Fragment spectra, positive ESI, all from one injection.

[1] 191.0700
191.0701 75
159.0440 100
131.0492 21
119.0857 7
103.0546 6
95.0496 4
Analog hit: Sinapyl alcohol | COc1cc(C=CCO)cc(OC)c1O | [M+H-H2O]+ | delta -2.0157 | -H2. Ion formula C11H11O3+. The link is tentative. tR 223 s.
Assigned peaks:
  95.0496 C6H7O+ loss of C5H4O2
  103.0546 C8H7+ loss of C3H4O3
  119.0857 C9H11+ loss of C2O3
  131.0492 C9H7O+ loss of C2H4O2
  159.0440 C10H7O2+ loss of CH4O
  191.0701 C11H11O3+ precursor

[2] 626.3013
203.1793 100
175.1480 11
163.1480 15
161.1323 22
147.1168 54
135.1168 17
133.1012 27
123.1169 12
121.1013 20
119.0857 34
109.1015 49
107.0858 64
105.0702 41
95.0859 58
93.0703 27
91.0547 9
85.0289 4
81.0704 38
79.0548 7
Likely formula C27H44O15 ([M+NH4]+, ion C27H48NO15+). (p = 0.77). tR 223 s.
Assigned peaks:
  79.0548 C6H7+
  81.0704 C6H9+
  85.0289 C4H5O2+
  91.0547 C7H7+
  93.0703 C7H9+
  95.0859 C7H11+
  105.0702 C8H9+
  107.0858 C8H11+
  109.1015 C8H13+
  119.0857 C9H11+
  121.1013 C9H13+
  123.1169 C9H15+
  133.1012 C10H13+
  135.1168 C10H15+
  147.1168 C11H15+
  161.1323 C12H17+
  163.1480 C12H19+
  175.1480 C13H19+
  203.1793 C15H23+

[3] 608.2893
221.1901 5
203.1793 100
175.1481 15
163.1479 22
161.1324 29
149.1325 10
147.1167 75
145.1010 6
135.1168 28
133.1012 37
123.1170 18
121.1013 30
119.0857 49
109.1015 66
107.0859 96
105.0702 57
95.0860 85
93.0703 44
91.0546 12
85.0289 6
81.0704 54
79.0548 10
Likely formula C27H42O14 ([M+NH4]+, ion C27H46NO14+). (p = 0.98). tR 224 s.
Assigned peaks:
  79.0548 C6H7+
  81.0704 C6H9+
  85.0289 C4H5O2+
  91.0546 C7H7+
  93.0703 C7H9+
  95.0860 C7H11+
  105.0702 C8H9+
  107.0859 C8H11+
  109.1015 C8H13+
  119.0857 C9H11+
  121.1013 C9H13+
  123.1170 C9H15+
  133.1012 C10H13+
  135.1168 C10H15+
  145.1010 C11H13+
  147.1167 C11H15+
  149.1325 C11H17+
  161.1324 C12H17+
  163.1479 C12H19+
  175.1481 C13H19+
  203.1793 C15H23+
  221.1901 C15H25O+

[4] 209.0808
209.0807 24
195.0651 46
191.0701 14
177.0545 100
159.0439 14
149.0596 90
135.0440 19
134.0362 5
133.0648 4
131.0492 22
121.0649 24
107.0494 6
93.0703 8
Ion formula C11H13O4+; adduct and structure open. (p = 1.00). tR 225 s.
Assigned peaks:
  93.0703 C7H9+
  107.0494 C7H7O+
  121.0649 C8H9O+ loss of C3H4O3
  131.0492 C9H7O+ loss of C2H6O3
  133.0648 C9H9O+ loss of C2H4O3
  135.0440 C8H7O2+ loss of C3H6O2
  149.0596 C9H9O2+ loss of C2H4O2
  159.0439 C10H7O2+ loss of CH6O2
  177.0545 C10H9O3+ loss of CH4O
  191.0701 C11H11O3+ loss of H2O
  195.0651 C10H11O4+ loss of CH2
  209.0807 C11H13O4+ precursor

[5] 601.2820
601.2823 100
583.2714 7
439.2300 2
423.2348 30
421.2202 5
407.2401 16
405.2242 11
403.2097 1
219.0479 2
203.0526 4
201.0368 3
Likely formula C27H46O13 ([M+Na]+, ion C27H46NaO13+). (p = 0.98). tR 226 s.
Assigned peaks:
  201.0368 C6H10NaO6+
  203.0526 C6H12NaO6+
  219.0479 C6H12NaO7+
  403.2097 C21H32NaO6+
  405.2242 C21H34NaO6+
  407.2401 C21H36NaO6+
  421.2202 C21H34NaO7+
  423.2348 C21H36NaO7+
  439.2300 C21H36NaO8+
  583.2714 C27H44NaO12+ loss of H2O
  601.2823 C27H46NaO13+ precursor

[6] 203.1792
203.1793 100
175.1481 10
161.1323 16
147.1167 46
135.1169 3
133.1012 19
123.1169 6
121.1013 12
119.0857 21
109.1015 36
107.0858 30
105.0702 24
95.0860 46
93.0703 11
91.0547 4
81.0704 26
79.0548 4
Ion formula C15H23+; adduct and structure open. (p = 1.00). tR 227 s.
Assigned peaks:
  79.0548 C6H7+
  81.0704 C6H9+
  91.0547 C7H7+
  93.0703 C7H9+
  95.0860 C7H11+
  105.0702 C8H9+ loss of C7H14
  107.0858 C8H11+ loss of C7H12
  109.1015 C8H13+ loss of C7H10
  119.0857 C9H11+ loss of C6H12
  121.1013 C9H13+ loss of C6H10
  123.1169 C9H15+ loss of C6H8
  133.1012 C10H13+ loss of C5H10
  135.1169 C10H15+ loss of C5H8
  147.1167 C11H15+ loss of C4H8
  161.1323 C12H17+ loss of C3H6
  175.1481 C13H19+ loss of C2H4
  203.1793 C15H23+ precursor

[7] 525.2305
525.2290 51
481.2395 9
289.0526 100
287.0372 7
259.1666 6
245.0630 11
Likely formula C24H38O11 ([M+Na]+, ion C24H38NaO11+). (p = 0.94). tR 228 s.
Assigned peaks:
  245.0630 C8H14NaO7+
  259.1666 C15H24NaO2+
  287.0372 C9H12NaO9+
  289.0526 C9H14NaO9+
  525.2290 C24H38NaO11+ precursor

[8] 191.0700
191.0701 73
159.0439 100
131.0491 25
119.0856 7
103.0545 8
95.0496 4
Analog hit: Sinapyl alcohol | COc1cc(C=CCO)cc(OC)c1O | [M+H-H2O]+ | delta -2.0157 | -H2. That gives C11H11O3+. Treat the relationship as a lead only. tR 229 s.
Assigned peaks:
  95.0496 C6H7O+ loss of C5H4O2
  103.0545 C8H7+ loss of C3H4O3
  119.0856 C9H11+ loss of C2O3
  131.0491 C9H7O+ loss of C2H4O2
  159.0439 C10H7O2+ loss of CH4O
  191.0701 C11H11O3+ precursor

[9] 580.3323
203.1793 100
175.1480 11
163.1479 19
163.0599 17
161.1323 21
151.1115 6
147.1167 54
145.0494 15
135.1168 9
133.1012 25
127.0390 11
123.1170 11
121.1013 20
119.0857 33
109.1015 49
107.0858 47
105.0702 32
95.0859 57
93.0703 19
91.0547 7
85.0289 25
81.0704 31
Likely formula C27H46O12 ([M+NH4]+, ion C27H50NO12+). (p = 0.99). tR 229 s.
Assigned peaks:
  81.0704 C6H9+
  85.0289 C4H5O2+
  91.0547 C7H7+
  93.0703 C7H9+
  95.0859 C7H11+
  105.0702 C8H9+
  107.0858 C8H11+
  109.1015 C8H13+
  119.0857 C9H11+
  121.1013 C9H13+
  123.1170 C9H15+
  127.0390 C6H7O3+
  133.1012 C10H13+
  135.1168 C10H15+
  145.0494 C6H9O4+
  147.1167 C11H15+
  151.1115 C10H15O+
  161.1323 C12H17+
  163.0599 C6H11O5+
  163.1479 C12H19+
  175.1480 C13H19+
  203.1793 C15H23+

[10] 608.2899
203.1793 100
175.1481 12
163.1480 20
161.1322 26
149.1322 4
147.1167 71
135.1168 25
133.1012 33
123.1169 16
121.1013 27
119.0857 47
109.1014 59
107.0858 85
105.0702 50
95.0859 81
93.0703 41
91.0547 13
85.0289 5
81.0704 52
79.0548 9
Likely formula C27H42O14 ([M+NH4]+, ion C27H46NO14+). (p = 0.98). tR 230 s.
Assigned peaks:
  79.0548 C6H7+
  81.0704 C6H9+
  85.0289 C4H5O2+
  91.0547 C7H7+
  93.0703 C7H9+
  95.0859 C7H11+
  105.0702 C8H9+
  107.0858 C8H11+
  109.1014 C8H13+
  119.0857 C9H11+
  121.1013 C9H13+
  123.1169 C9H15+
  133.1012 C10H13+
  135.1168 C10H15+
  147.1167 C11H15+
  149.1322 C11H17+
  161.1322 C12H17+
  163.1480 C12H19+
  175.1481 C13H19+
  203.1793 C15H23+

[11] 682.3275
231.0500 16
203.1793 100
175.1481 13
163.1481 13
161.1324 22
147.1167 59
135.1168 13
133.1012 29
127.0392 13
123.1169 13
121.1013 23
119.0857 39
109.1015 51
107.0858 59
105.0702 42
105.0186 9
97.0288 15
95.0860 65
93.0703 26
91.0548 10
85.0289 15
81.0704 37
Likely formula C30H48O16 ([M+NH4]+, ion C30H52NO16+). (p = 0.93). tR 230 s.
Assigned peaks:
  81.0704 C6H9+
  85.0289 C4H5O2+
  91.0548 C7H7+
  93.0703 C7H9+
  95.0860 C7H11+
  97.0288 C5H5O2+
  105.0186 C3H5O4+
  105.0702 C8H9+
  107.0858 C8H11+
  109.1015 C8H13+
  119.0857 C9H11+
  121.1013 C9H13+
  123.1169 C9H15+
  127.0392 C6H7O3+
  133.1012 C10H13+
  135.1168 C10H15+
  147.1167 C11H15+
  161.1324 C12H17+
  163.1481 C12H19+
  175.1481 C13H19+
  203.1793 C15H23+
  231.0500 C9H11O7+

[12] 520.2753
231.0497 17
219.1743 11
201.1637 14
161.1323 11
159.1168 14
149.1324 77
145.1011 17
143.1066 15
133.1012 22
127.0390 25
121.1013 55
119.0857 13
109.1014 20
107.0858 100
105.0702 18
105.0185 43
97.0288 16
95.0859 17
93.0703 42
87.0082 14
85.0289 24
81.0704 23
Likely formula C24H38O11 ([M+NH4]+, ion C24H42NO11+). (p = 1.00). tR 230 s.
Assigned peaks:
  81.0704 C6H9+
  85.0289 C4H5O2+
  87.0082 C3H3O3+
  93.0703 C7H9+
  95.0859 C7H11+
  97.0288 C5H5O2+
  105.0185 C3H5O4+
  105.0702 C8H9+
  107.0858 C8H11+
  109.1014 C8H13+
  119.0857 C9H11+
  121.1013 C9H13+
  127.0390 C6H7O3+
  133.1012 C10H13+
  143.1066 C8H15O2+
  145.1011 C11H13+
  149.1324 C11H17+
  159.1168 C12H15+
  161.1323 C12H17+
  201.1637 C15H21+
  219.1743 C15H23O+
  231.0497 C9H11O7+

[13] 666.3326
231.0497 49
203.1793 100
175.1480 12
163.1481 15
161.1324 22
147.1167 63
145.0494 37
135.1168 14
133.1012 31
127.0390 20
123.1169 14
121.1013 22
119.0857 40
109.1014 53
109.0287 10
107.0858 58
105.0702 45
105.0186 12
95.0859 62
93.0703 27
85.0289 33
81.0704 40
Likely formula C30H48O15 ([M+NH4]+, ion C30H52NO15+). (p = 0.99). tR 231 s.
Assigned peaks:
  81.0704 C6H9+
  85.0289 C4H5O2+
  93.0703 C7H9+
  95.0859 C7H11+
  105.0186 C3H5O4+
  105.0702 C8H9+
  107.0858 C8H11+
  109.0287 C6H5O2+
  109.1014 C8H13+
  119.0857 C9H11+
  121.1013 C9H13+
  123.1169 C9H15+
  127.0390 C6H7O3+
  133.1012 C10H13+
  135.1168 C10H15+
  145.0494 C6H9O4+
  147.1167 C11H15+
  161.1324 C12H17+
  163.1481 C12H19+
  175.1480 C13H19+
  203.1793 C15H23+
  231.0497 C9H11O7+

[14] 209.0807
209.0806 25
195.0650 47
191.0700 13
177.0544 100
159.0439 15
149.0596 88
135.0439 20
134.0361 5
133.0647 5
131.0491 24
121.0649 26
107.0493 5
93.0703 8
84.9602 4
Ion formula C11H13O4+; adduct and structure open. (p = 1.00). tR 231 s.
Assigned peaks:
  93.0703 C7H9+
  107.0493 C7H7O+
  121.0649 C8H9O+ loss of C3H4O3
  131.0491 C9H7O+ loss of C2H6O3
  133.0647 C9H9O+ loss of C2H4O3
  135.0439 C8H7O2+ loss of C3H6O2
  149.0596 C9H9O2+ loss of C2H4O2
  159.0439 C10H7O2+ loss of CH6O2
  177.0544 C10H9O3+ loss of CH4O
  191.0700 C11H11O3+ loss of H2O
  195.0650 C10H11O4+ loss of CH2
  209.0806 C11H13O4+ precursor

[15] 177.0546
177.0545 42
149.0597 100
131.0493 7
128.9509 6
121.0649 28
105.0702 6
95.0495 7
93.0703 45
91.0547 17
Ion formula C10H9O3+; adduct and structure open. (p = 1.00). tR 232 s.
Assigned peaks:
  91.0547 C7H7+ loss of C3H2O3
  93.0703 C7H9+ loss of C3O3
  95.0495 C6H7O+ loss of C4H2O2
  105.0702 C8H9+ loss of C2O3
  121.0649 C8H9O+ loss of C2O2
  131.0493 C9H7O+ loss of CH2O2
  149.0597 C9H9O2+ loss of CO
  177.0545 C10H9O3+ precursor

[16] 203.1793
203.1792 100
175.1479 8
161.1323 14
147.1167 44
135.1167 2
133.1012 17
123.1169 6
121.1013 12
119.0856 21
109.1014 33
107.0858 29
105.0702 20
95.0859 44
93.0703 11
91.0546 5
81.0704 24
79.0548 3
Ion formula C15H23+; adduct and structure open. (p = 1.00). tR 233 s.
Assigned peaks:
  79.0548 C6H7+
  81.0704 C6H9+
  91.0546 C7H7+
  93.0703 C7H9+
  95.0859 C7H11+
  105.0702 C8H9+ loss of C7H14
  107.0858 C8H11+ loss of C7H12
  109.1014 C8H13+ loss of C7H10
  119.0856 C9H11+ loss of C6H12
  121.1013 C9H13+ loss of C6H10
  123.1169 C9H15+ loss of C6H8
  133.1012 C10H13+ loss of C5H10
  135.1167 C10H15+ loss of C5H8
  147.1167 C11H15+ loss of C4H8
  161.1323 C12H17+ loss of C3H6
  175.1479 C13H19+ loss of C2H4
  203.1792 C15H23+ precursor

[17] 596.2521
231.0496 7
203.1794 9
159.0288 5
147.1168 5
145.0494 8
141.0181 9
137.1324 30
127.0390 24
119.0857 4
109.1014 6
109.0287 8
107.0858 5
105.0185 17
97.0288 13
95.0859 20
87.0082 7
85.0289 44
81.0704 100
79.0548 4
Likely formula C25H38O15 ([M+NH4]+, ion C25H42NO15+). (p = 0.99). tR 233 s.
Assigned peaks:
  79.0548 C6H7+
  81.0704 C6H9+
  85.0289 C4H5O2+
  87.0082 C3H3O3+
  95.0859 C7H11+
  97.0288 C5H5O2+
  105.0185 C3H5O4+
  107.0858 C8H11+
  109.0287 C6H5O2+
  109.1014 C8H13+
  119.0857 C9H11+
  127.0390 C6H7O3+
  137.1324 C10H17+
  141.0181 C6H5O4+
  145.0494 C6H9O4+
  147.1168 C11H15+
  159.0288 C6H7O5+
  203.1794 C15H23+
  231.0496 C9H11O7+

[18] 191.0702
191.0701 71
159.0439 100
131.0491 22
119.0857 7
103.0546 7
Level 3: related to the [M+H-H2O]+ ion of Sinapyl alcohol, COc1cc(C=CCO)cc(OC)c1O, with -H2 (-2.0157 Da). That gives C11H11O3+. The scaffold is a hypothesis. tR 235 s.
Assigned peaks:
  103.0546 C8H7+ loss of C3H4O3
  119.0857 C9H11+ loss of C2O3
  131.0491 C9H7O+ loss of C2H4O2
  159.0439 C10H7O2+ loss of CH4O
  191.0701 C11H11O3+ precursor

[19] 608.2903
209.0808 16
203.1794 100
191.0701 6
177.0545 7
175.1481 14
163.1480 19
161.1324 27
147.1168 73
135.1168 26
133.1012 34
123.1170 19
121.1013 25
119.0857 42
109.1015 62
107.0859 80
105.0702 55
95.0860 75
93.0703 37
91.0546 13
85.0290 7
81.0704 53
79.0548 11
Likely formula C27H42O14 ([M+NH4]+, ion C27H46NO14+). (p = 0.98). tR 235 s.
Assigned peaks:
  79.0548 C6H7+
  81.0704 C6H9+
  85.0290 C4H5O2+
  91.0546 C7H7+
  93.0703 C7H9+
  95.0860 C7H11+
  105.0702 C8H9+
  107.0859 C8H11+
  109.1015 C8H13+
  119.0857 C9H11+
  121.1013 C9H13+
  123.1170 C9H15+
  133.1012 C10H13+
  135.1168 C10H15+
  147.1168 C11H15+
  161.1324 C12H17+
  163.1480 C12H19+
  175.1481 C13H19+
  177.0545 C10H9O3+
  191.0701 C11H11O3+
  203.1794 C15H23+
  209.0808 C11H13O4+

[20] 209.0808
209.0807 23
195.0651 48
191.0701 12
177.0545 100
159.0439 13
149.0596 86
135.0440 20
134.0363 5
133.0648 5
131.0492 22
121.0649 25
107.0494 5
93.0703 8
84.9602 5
Ion formula C11H13O4+; adduct and structure open. (p = 1.00). tR 237 s.
Assigned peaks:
  93.0703 C7H9+
  107.0494 C7H7O+
  121.0649 C8H9O+ loss of C3H4O3
  131.0492 C9H7O+ loss of C2H6O3
  133.0648 C9H9O+ loss of C2H4O3
  135.0440 C8H7O2+ loss of C3H6O2
  149.0596 C9H9O2+ loss of C2H4O2
  159.0439 C10H7O2+ loss of CH6O2
  177.0545 C10H9O3+ loss of CH4O
  191.0701 C11H11O3+ loss of H2O
  195.0651 C10H11O4+ loss of CH2
  209.0807 C11H13O4+ precursor

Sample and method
Species: Stachytarpheta cayennensis
Mass spectrometer: Q Exactive
This injection: material: plant; method: C18 reverse phase, positive mode, Q Exactive; latitude and longitude as deposited: 21.63 N, 158.05 W; extract: methanol-water (4:1)
Title: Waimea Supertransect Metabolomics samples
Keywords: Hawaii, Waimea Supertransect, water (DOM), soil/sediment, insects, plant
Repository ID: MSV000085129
